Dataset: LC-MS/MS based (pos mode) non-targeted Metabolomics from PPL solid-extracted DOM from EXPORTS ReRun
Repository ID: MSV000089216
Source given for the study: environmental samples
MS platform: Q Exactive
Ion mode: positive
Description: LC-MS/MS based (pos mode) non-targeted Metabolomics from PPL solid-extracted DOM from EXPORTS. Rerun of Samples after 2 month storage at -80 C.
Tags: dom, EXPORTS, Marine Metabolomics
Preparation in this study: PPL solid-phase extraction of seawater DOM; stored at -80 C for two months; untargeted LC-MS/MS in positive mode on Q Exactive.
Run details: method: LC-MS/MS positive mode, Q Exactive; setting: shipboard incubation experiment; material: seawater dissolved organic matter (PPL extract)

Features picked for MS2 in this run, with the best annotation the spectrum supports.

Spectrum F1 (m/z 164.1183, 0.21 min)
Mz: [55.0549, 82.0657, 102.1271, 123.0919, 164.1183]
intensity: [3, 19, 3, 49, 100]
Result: Composition C9H14N3+; not identified further.
Peak formulas, by exact mass: 164.1183 = precursor | 123.0919 = C7H11N2+ | 82.0657 = C5H8N+ | 55.0549 = C4H7+

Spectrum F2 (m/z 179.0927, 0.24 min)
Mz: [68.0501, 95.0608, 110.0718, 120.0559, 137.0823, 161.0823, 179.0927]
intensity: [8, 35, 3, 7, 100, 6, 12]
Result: Composition C8H11N4O+; not identified further.
Peak formulas, by exact mass: 179.0927 = precursor | 161.0823 = C8H9N4+ | 137.0823 = C6H9N4+ | 120.0559 = C6H6N3+ | 95.0608 = C5H7N2+ | 68.0501 = C4H6N+

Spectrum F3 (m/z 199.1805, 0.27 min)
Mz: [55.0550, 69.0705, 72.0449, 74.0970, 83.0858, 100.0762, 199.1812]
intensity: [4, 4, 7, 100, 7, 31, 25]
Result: C11H23N2O+; most likely C11H22N2O as [M+H]+. No structure assigned. Class: Organic carbonic acids and derivatives.
Peak formulas, by exact mass: 199.1812 = precursor | 100.0762 = C5H10NO+ | 83.0858 = C6H11+ | 74.0970 = C4H12N+ | 72.0449 = C3H6NO+
Ranked candidates for C11H22N2O [M+H]+: 3-cyclohexyl-1,1-diethylurea, CCN(CC)C(=O)NC1CCCCC1 0.20 | something else 0.80

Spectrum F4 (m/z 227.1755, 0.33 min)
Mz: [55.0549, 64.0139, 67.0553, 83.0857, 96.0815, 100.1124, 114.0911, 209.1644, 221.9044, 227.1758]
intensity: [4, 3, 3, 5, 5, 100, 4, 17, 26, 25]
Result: Composition C12H23N2O2+; not identified further.
Peak formulas, by exact mass: 227.1758 = precursor | 100.1124 = C6H14N+ | 96.0815 = C6H10N+ | 83.0857 = C6H11+
Ranked candidates for C12H22N2O2 [M+H]+: 1,8-diazacyclotetradecane-2,7-dione, O=C1CCCCC(=O)NCCCCCCN1 0.40 | something else 0.60

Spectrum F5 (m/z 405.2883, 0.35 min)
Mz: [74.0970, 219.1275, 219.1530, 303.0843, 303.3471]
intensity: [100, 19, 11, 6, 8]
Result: Unassigned.

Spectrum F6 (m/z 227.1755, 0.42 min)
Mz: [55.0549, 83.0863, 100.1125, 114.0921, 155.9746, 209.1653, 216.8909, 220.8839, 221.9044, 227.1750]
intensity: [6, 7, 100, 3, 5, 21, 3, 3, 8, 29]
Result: Composition C12H23N2O2+; not identified further.
Peak formulas, by exact mass: 227.1750 = precursor | 209.1653 = C12H21N2O+ | 100.1125 = C6H14N+ | 83.0863 = C6H11+ | 55.0549 = C4H7+
Ranked candidates for C12H22N2O2 [M+H]+: 1,8-diazacyclotetradecane-2,7-dione, O=C1CCCCC(=O)NCCCCCCN1 0.40 | something else 0.60

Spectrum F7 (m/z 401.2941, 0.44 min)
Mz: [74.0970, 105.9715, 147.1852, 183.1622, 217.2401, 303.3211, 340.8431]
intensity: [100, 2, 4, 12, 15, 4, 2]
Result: Unassigned.

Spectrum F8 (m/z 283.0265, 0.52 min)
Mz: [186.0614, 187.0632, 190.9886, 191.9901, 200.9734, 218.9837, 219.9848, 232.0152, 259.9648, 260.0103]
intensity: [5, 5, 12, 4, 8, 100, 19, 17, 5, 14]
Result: No annotation.

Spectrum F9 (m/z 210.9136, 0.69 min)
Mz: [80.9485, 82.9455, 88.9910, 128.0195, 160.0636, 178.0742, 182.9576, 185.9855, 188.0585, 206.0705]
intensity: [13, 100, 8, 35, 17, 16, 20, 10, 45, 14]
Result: No confident match or formula.

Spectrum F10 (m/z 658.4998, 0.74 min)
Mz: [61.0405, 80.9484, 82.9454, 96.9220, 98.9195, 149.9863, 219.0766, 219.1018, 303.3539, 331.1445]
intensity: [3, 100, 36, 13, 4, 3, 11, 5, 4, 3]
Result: Not annotated.

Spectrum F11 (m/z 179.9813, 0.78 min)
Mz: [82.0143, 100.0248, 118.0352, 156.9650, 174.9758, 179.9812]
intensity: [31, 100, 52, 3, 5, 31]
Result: No annotation.

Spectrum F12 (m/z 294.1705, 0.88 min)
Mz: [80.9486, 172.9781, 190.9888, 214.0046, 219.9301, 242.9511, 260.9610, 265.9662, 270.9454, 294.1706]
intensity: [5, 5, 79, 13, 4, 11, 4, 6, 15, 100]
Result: Unknown.

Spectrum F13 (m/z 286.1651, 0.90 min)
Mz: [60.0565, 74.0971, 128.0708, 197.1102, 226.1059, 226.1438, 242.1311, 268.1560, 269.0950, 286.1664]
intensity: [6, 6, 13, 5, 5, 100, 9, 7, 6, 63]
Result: Composition C14H24NO5+; not identified further.
Peak formulas, by exact mass: 286.1664 = precursor | 268.1560 = C14H22NO4+ | 226.1438 = C12H20NO3+ | 128.0708 = C6H10NO2+ | 74.0971 = C4H12N+

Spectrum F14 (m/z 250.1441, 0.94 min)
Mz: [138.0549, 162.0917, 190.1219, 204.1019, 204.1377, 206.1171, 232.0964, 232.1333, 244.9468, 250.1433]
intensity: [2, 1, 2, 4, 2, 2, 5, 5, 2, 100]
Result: Composition C14H20NO3+; not identified further.
Peak formulas, by exact mass: 250.1433 = precursor | 232.1333 = C14H18NO2+ | 204.1019 = C12H14NO2+ | 162.0917 = C10H12NO+ | 138.0549 = C7H8NO2+

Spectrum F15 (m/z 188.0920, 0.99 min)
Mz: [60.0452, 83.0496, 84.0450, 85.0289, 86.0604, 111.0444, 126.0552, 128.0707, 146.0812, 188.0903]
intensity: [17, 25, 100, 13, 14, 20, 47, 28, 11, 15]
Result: Composition C8H14NO4+; not identified further. Class: Organooxygen compounds.
Peak formulas, by exact mass: 188.0903 = precursor | 146.0812 = C6H12NO3+ | 128.0707 = C6H10NO2+ | 126.0552 = C6H8NO2+ | 111.0444 = C6H7O2+ | 86.0604 = C4H8NO+ | 85.0289 = C4H5O2+ | 84.0450 = C4H6NO+ | 83.0496 = C5H7O+ | 60.0452 = C2H6NO+

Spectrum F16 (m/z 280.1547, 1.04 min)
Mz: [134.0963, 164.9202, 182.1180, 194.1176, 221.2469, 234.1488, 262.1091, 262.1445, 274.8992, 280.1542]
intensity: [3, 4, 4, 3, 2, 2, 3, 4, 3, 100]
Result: Composition C15H22NO4+; not identified further.
Peak formulas, by exact mass: 280.1542 = precursor | 262.1445 = C15H20NO3+ | 234.1488 = C14H20NO2+ | 194.1176 = C11H16NO2+ | 182.1180 = C10H16NO2+ | 134.0963 = C9H12N+

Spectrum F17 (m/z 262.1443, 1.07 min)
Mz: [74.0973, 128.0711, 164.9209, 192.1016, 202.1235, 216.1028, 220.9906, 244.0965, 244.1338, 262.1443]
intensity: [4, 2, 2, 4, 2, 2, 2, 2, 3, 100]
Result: Composition C15H20NO3+; not identified further.
Peak formulas, by exact mass: 262.1443 = precursor | 244.1338 = C15H18NO2+ | 216.1028 = C13H14NO2+ | 202.1235 = C13H16NO+ | 192.1016 = C11H14NO2+ | 128.0711 = C6H10NO2+ | 74.0973 = C4H12N+

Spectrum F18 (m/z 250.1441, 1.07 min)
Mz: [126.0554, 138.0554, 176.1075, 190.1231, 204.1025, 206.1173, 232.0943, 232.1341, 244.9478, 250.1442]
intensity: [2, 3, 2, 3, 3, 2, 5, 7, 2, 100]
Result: Composition C14H20NO3+; not identified further.
Peak formulas, by exact mass: 250.1442 = precursor | 232.1341 = C14H18NO2+ | 206.1173 = C12H16NO2+ | 204.1025 = C12H14NO2+ | 190.1231 = C12H16NO+ | 176.1075 = C11H14NO+ | 138.0554 = C7H8NO2+ | 126.0554 = C6H8NO2+

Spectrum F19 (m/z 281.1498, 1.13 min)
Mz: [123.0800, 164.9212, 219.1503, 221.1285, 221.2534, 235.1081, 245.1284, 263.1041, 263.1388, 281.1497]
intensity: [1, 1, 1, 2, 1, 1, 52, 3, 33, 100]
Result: Composition C14H21N2O4+; not identified further.
Peak formulas, by exact mass: 281.1497 = precursor | 263.1388 = C14H19N2O3+ | 245.1284 = C14H17N2O2+ | 221.1285 = C12H17N2O2+
Ranked candidates for C14H20N2O4 [M+H]+: NCCCC(NC(Cc1ccccc1)C(=O)O)C(=O)O 0.16 | 2,5-bis(propylamino)terephthalic acid, CCCNc1cc(C(=O)O)c(NCCC)cc1C(=O)O 0.09 | something else 0.75

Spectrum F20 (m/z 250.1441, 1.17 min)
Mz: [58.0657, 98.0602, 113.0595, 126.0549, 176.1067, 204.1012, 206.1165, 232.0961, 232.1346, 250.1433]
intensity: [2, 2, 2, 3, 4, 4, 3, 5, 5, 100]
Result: Composition C14H20NO3+; not identified further.
Peak formulas, by exact mass: 250.1433 = precursor | 232.1346 = C14H18NO2+ | 176.1067 = C11H14NO+ | 126.0549 = C6H8NO2+ | 113.0595 = C6H9O2+ | 98.0602 = C5H8NO+ | 58.0657 = C3H8N+

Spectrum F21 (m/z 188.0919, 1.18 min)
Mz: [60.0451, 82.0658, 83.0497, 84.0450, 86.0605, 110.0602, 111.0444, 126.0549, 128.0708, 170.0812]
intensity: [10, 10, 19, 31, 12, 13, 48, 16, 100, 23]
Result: Composition C8H14NO4+; not identified further. Class: Organooxygen compounds.
Peak formulas, by exact mass: 170.0812 = C8H12NO3+ | 128.0708 = C6H10NO2+ | 126.0549 = C6H8NO2+ | 111.0444 = C6H7O2+ | 110.0602 = C6H8NO+ | 86.0605 = C4H8NO+ | 84.0450 = C4H6NO+ | 83.0497 = C5H7O+ | 82.0658 = C5H8N+ | 60.0451 = C2H6NO+

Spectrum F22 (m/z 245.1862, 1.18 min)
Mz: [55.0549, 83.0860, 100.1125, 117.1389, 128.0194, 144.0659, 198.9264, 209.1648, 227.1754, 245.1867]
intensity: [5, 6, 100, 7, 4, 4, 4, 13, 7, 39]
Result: C12H25N2O3+; most likely C12H24N2O3 as [M+H]+. No structure assigned.
Peak formulas, by exact mass: 245.1867 = precursor | 227.1754 = C12H23N2O2+ | 209.1648 = C12H21N2O+ | 117.1389 = C6H17N2+ | 100.1125 = C6H14N+ | 83.0860 = C6H11+ | 55.0549 = C4H7+
Ranked candidates for C12H24N2O3 [M+H]+: 6-(6-aminohexylamino)-6-oxohexanoic acid, NCCCCCCNC(=O)CCCCC(=O)O (in silico) 0.22 | something else 0.78

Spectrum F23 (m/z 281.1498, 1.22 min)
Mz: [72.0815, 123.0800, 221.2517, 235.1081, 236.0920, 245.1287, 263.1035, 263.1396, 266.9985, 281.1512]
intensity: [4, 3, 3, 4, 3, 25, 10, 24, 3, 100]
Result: Composition C14H21N2O4+; not identified further.
Peak formulas, by exact mass: 281.1512 = precursor | 263.1396 = C14H19N2O3+ | 245.1287 = C14H17N2O2+ | 236.0920 = C12H14NO4+ | 235.1081 = C12H15N2O3+ | 123.0800 = C8H11O+ | 72.0815 = C4H10N+

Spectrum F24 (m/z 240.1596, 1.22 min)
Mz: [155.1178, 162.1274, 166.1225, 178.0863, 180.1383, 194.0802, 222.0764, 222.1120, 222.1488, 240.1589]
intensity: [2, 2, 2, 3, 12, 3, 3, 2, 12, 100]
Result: Composition C13H22NO3+; not identified further.
Peak formulas, by exact mass: 240.1589 = precursor | 222.1488 = C13H20NO2+ | 180.1383 = C11H18NO+ | 178.0863 = C10H12NO2+ | 166.1225 = C10H16NO+ | 162.1274 = C11H16N+

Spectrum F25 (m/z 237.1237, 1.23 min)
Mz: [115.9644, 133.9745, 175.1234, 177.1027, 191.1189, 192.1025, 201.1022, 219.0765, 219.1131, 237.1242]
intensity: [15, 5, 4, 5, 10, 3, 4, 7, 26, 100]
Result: Composition C12H17N2O3+; not identified further.
Peak formulas, by exact mass: 237.1242 = precursor | 219.1131 = C12H15N2O2+ | 201.1022 = C12H13N2O+ | 192.1025 = C11H14NO2+ | 191.1189 = C11H15N2O+ | 177.1027 = C10H13N2O+ | 175.1234 = C11H15N2+

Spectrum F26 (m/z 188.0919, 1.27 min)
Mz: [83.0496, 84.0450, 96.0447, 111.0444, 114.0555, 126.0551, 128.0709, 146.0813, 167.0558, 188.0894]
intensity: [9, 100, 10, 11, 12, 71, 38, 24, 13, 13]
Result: Composition C8H14NO4+; not identified further. Class: Organooxygen compounds.
Peak formulas, by exact mass: 146.0813 = C6H12NO3+ | 128.0709 = C6H10NO2+ | 126.0551 = C6H8NO2+ | 114.0555 = C5H8NO2+ | 111.0444 = C6H7O2+ | 96.0447 = C5H6NO+ | 84.0450 = C4H6NO+ | 83.0496 = C5H7O+

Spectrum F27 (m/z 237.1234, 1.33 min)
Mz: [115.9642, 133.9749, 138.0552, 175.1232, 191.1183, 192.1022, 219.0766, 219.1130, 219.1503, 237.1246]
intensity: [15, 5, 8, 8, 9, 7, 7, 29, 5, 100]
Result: Composition C12H17N2O3+; not identified further.
Peak formulas, by exact mass: 237.1246 = precursor | 219.1130 = C12H15N2O2+ | 192.1022 = C11H14NO2+ | 191.1183 = C11H15N2O+ | 175.1232 = C11H15N2+ | 138.0552 = C7H8NO2+

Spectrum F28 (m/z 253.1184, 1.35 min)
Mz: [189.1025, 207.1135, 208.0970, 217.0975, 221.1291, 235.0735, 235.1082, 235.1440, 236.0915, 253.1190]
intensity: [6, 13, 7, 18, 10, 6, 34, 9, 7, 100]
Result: Composition C12H17N2O4+; not identified further.
Peak formulas, by exact mass: 253.1190 = precursor | 236.0915 = C12H14NO4+ | 235.1082 = C12H15N2O3+ | 217.0975 = C12H13N2O2+ | 208.0970 = C11H14NO3+ | 207.1135 = C11H15N2O2+ | 189.1025 = C11H13N2O+

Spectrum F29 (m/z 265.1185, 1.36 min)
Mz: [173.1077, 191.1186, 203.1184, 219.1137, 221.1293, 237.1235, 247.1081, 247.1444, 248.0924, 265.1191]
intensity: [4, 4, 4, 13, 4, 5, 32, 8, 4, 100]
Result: Composition C13H17N2O4+; not identified further.
Peak formulas, by exact mass: 265.1191 = precursor | 248.0924 = C13H14NO4+ | 247.1081 = C13H15N2O3+ | 237.1235 = C12H17N2O3+ | 221.1293 = C12H17N2O2+ | 219.1137 = C12H15N2O2+ | 203.1184 = C12H15N2O+ | 191.1186 = C11H15N2O+ | 173.1077 = C11H13N2+

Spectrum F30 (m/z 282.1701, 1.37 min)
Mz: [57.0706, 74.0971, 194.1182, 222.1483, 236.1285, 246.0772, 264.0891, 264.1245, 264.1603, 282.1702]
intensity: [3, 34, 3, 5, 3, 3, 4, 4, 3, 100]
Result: Composition C15H24NO4+; not identified further.
Peak formulas, by exact mass: 282.1702 = precursor | 264.1603 = C15H22NO3+ | 236.1285 = C13H18NO3+ | 194.1182 = C11H16NO2+ | 74.0971 = C4H12N+ | 57.0706 = C4H9+

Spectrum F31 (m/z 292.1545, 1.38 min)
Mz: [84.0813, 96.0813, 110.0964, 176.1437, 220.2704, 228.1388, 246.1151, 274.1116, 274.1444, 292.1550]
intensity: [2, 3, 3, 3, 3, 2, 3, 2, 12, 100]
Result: Composition C16H22NO4+; not identified further.
Peak formulas, by exact mass: 292.1550 = precursor | 274.1444 = C16H20NO3+ | 228.1388 = C15H18NO+ | 176.1437 = C12H18N+ | 110.0964 = C7H12N+ | 96.0813 = C6H10N+ | 84.0813 = C5H10N+

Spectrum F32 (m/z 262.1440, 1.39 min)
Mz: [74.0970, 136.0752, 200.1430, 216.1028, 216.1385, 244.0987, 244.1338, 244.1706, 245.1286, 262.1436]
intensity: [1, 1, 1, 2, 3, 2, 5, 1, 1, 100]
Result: Composition C15H20NO3+; not identified further.
Peak formulas, by exact mass: 262.1436 = precursor | 244.1338 = C15H18NO2+ | 216.1385 = C14H18NO+ | 216.1028 = C13H14NO2+ | 200.1430 = C14H18N+ | 136.0752 = C8H10NO+ | 74.0970 = C4H12N+

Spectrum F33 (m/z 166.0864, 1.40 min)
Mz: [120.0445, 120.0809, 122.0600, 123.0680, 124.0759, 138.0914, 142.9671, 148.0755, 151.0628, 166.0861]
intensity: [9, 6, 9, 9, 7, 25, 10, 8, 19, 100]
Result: Composition C9H12NO2+; not identified further.
Peak formulas, by exact mass: 166.0861 = precursor | 151.0628 = C8H9NO2+• | 148.0755 = C9H10NO+ | 138.0914 = C8H12NO+ | 124.0759 = C7H10NO+ | 123.0680 = C7H9NO+• | 122.0600 = C7H8NO+ | 120.0809 = C8H10N+ | 120.0445 = C7H6NO+

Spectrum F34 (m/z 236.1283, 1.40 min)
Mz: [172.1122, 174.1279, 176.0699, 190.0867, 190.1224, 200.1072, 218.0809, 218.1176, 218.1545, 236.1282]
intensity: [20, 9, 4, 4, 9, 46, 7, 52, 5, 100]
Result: C13H18NO3+; most likely C13H17NO3 as [M+H]+. No structure assigned.
Peak formulas, by exact mass: 236.1282 = precursor | 218.1176 = C13H16NO2+ | 200.1072 = C13H14NO+ | 190.1224 = C12H16NO+ | 190.0867 = C11H12NO2+ | 174.1279 = C12H16N+ | 172.1122 = C12H14N+
Ranked candidates for C13H17NO3 [M+H]+: Virosine B, O=C1C=C2CC3C(O)CC2(O1)C1CCCCN31 0.08 | O=C1C=C2CC(O)C3CC2(O1)C1CCCCN31 0.04 | something else 0.88

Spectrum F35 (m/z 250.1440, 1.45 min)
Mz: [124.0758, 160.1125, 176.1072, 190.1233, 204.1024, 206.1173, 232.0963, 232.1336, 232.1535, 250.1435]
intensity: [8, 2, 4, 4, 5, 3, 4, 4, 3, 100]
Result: Composition C14H20NO3+; not identified further.
Peak formulas, by exact mass: 250.1435 = precursor | 232.1336 = C14H18NO2+ | 206.1173 = C12H16NO2+ | 204.1024 = C12H14NO2+ | 190.1233 = C12H16NO+ | 176.1072 = C11H14NO+ | 160.1125 = C11H14N+ | 124.0758 = C7H10NO+

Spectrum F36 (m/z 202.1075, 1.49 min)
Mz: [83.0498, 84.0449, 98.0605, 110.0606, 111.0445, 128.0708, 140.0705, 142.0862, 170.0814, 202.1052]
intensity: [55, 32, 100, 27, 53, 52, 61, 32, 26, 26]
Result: Composition C9H16NO4+; not identified further.
Peak formulas, by exact mass: 170.0814 = C8H12NO3+ | 142.0862 = C7H12NO2+ | 140.0705 = C7H10NO2+ | 128.0708 = C6H10NO2+ | 111.0445 = C6H7O2+ | 110.0606 = C6H8NO+ | 98.0605 = C5H8NO+ | 84.0449 = C4H6NO+ | 83.0498 = C5H7O+

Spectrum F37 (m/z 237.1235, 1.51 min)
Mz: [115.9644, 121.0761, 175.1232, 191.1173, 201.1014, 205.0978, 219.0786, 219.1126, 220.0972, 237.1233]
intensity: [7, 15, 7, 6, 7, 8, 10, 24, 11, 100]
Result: Composition C12H17N2O3+; not identified further.
Peak formulas, by exact mass: 237.1233 = precursor | 220.0972 = C12H14NO3+ | 219.1126 = C12H15N2O2+ | 205.0978 = C11H13N2O2+ | 175.1232 = C11H15N2+ | 121.0761 = C7H9N2+

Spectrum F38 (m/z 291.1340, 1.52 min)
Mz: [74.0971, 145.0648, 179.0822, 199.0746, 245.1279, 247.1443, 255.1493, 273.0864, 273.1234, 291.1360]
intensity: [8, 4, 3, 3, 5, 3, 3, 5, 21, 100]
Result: Composition C15H19N2O4+; not identified further.
Peak formulas, by exact mass: 291.1360 = precursor | 273.1234 = C15H17N2O3+ | 247.1443 = C14H19N2O2+ | 179.0822 = C9H11N2O2+ | 145.0648 = C10H9O+ | 74.0971 = C4H12N+
